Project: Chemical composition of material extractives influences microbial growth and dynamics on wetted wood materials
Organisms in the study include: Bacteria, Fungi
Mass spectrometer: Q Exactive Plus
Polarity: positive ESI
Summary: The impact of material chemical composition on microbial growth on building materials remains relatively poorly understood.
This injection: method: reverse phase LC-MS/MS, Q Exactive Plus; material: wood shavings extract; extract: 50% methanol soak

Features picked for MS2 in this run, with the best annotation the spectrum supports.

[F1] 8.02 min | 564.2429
Large (over 33%): 137.059 [C8H9O2+] / 167.070 [C9H11O3+] / 301.107 [C17H17O5+]. Medium (8 to 33%): 197.080 [C10H13O4+] / 271.096 [C16H15O4+] / 281.082 [C17H13O4+] / 297.112 [C18H17O4+]. Small (up to 8%): 149.060 [C9H9O2+] / 161.059 [C10H9O2+] / 165.054 [C9H9O3+] / 177.054 [C10H9O3+] / 188.035 / 282.083 / 285.113 [C17H17O4+] / 315.125 / 335.091 / 365.101 / 496.948.
Likely formula C28H34O11 ([M+NH4]+, ion C28H38NO11+). (p = 0.96)

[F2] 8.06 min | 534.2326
Large (over 33%): 137.060 [C8H9O2+] / 271.096 [C16H15O4+]. Medium (8 to 33%): 285.112 [C17H17O4+] / 297.112 [C18H17O4+]. Small (up to 8%): 75.026 / 135.044 / 138.063 / 147.044 [C9H7O2+] / 149.059 [C9H9O2+] / 151.075 / 161.059 [C10H9O2+] / 167.070 [C9H11O3+] / 179.070 [C10H11O3+] / 221.059 / 253.085 / 265.086 [C17H13O3+] / 273.112 [C16H17O4+] / 315.123 [C18H19O5+].
Likely formula C27H32O10 ([M+NH4]+, ion C27H36NO10+). Class: Dibenzylbutane lignans. (p = 0.98).
Ranked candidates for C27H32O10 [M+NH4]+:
COc1cc(C(O)C(CO)Oc2ccc(C(O)C(CO)c3ccc(O)c(OC)c3)cc2OC)ccc1O (0.44)
COc1cc(C(O)C(CO)Oc2ccc(C(O)C(CO)Oc3ccccc3OC)cc2OC)ccc1O (0.06)
other (0.50)

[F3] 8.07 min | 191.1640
Large (over 33%): 59.049 [C3H7O+]. Medium (8 to 33%): 57.070 [C4H9+] / 73.065 [C4H9O+] / 101.060 [C5H9O2+] / 105.963. Small (up to 8%): 60.052 / 71.065 / 119.049 / 121.064 / 145.101 / 149.023 / 149.044 / 149.952 / 150.026 / 174.055.
Likely formula C10H22O3 ([M+H]+, ion C10H23O3+). Class: Organooxygen compounds. (p = 0.94).
Ranked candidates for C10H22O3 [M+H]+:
1-(1-butoxypropan-2-yloxy)propan-2-ol, CCCCOCC(C)OCC(C)O (0.17)
3-(3-butoxypropoxy)propan-1-ol, CCCCOCCCOCCCO (in silico) (0.03)
other (0.80)

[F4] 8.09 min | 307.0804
Large (over 33%): 123.044 [C7H7O2+] / 135.044 [C8H7O2+] / 163.039 [C9H7O3+]. Medium (8 to 33%): 153.018 [C7H5O4+] / 261.076 [C14H13O5+]. Small (up to 8%): 124.047 / 127.039 [C6H7O3+] / 133.028 [C8H5O2+] / 139.039 / 151.039 [C8H7O3+] / 154.021 / 197.060 / 215.070 [C13H11O3+] / 225.054 [C14H9O3+] / 232.069 / 243.065 / 253.049 / 271.059 [C15H11O5+].
Composition C15H15O7+; not identified further. (p = 1.00)

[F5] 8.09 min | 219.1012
Large (over 33%): 189.091 [C12H13O2+] / 201.091 [C13H13O2+] / 219.101 [C13H15O3+ precursor]. Medium (8 to 33%): 89.060 / 131.085 [C10H11+] / 141.070 [C11H9+] / 157.065 [C11H9O+] / 159.080 [C11H11O+] / 169.064 [C12H9O+] / 174.067 [C11H10O2+•] / 175.075 [C11H11O2+]. Small (up to 8%): 57.070 [C4H9+] / 129.070 [C10H9+] / 145.101 [C11H13+] / 158.071 / 186.066 / 190.093 / 191.106 [C12H15O2+].
Composition C13H15O3+; not identified further. (p = 1.00)

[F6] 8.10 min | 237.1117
Large (over 33%): 189.091 [C12H13O2+] / 219.101 [C13H15O3+]. Medium (8 to 33%): 89.060 [C4H9O2+] / 131.085 [C10H11+] / 159.080 [C11H11O+] / 174.068 [C11H10O2+•] / 201.091 [C13H13O2+] / 220.105. Small (up to 8%): 141.070 [C11H9+] / 157.065 [C11H9O+] / 159.117 [C12H15+] / 169.065 [C12H9O+] / 175.074 / 187.076 / 190.094 / 191.107 [C12H15O2+] / 201.164 / 219.174.
Likely formula C13H16O4 ([M+H]+, ion C13H17O4+). (p = 0.98).
Ranked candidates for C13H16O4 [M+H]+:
COc1cc(C2OCC3COCC32)ccc1O (0.34)
COc1cc(C23COCC2COC3)ccc1O (0.14)
other (0.52)

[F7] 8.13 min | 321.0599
Large (over 33%): 153.018 [C7H5O4+] / 213.055 [C13H9O3+] / 229.048 [C13H9O4+] / 231.064 [C13H11O4+] / 241.049 [C14H9O4+] / 257.044 [C14H9O5+] / 259.059 [C14H11O5+] / 287.055. Medium (8 to 33%): 123.044 [C7H7O2+] / 167.034 [C8H7O4+] / 185.059 [C12H9O2+] / 201.055 [C12H9O3+] / 275.054 [C14H11O6+] / 321.061 [C15H13O8+ precursor]. Small (up to 8%): 163.038 [C9H7O3+] / 257.080 / 269.045 / 285.038 [C15H9O6+].
Likely formula C15H12O8 ([M+H]+, ion C15H13O8+). (p = 0.84)

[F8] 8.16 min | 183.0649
Large (over 33%): 95.049 [C6H7O+] / 113.963 / 123.044 [C7H7O2+] / 155.070 [C8H11O3+]. Medium (8 to 33%): 77.038 [C6H5+] / 97.969 / 140.046 [C7H8O3+•] / 141.958 / 183.065 [C9H11O4+ precursor]. Small (up to 8%): 56.942 / 67.054 / 72.937 / 96.052 / 98.984 / 105.033 / 124.047 / 127.979 / 156.074.
Likely formula C9H10O4 ([M+H]+, ion C9H11O4+). Class: Phenols. (p = 0.99).
Ranked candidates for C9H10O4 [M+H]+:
Syringaldehyde, COc1cc(C=O)cc(OC)c1O (0.32)
other (0.68)
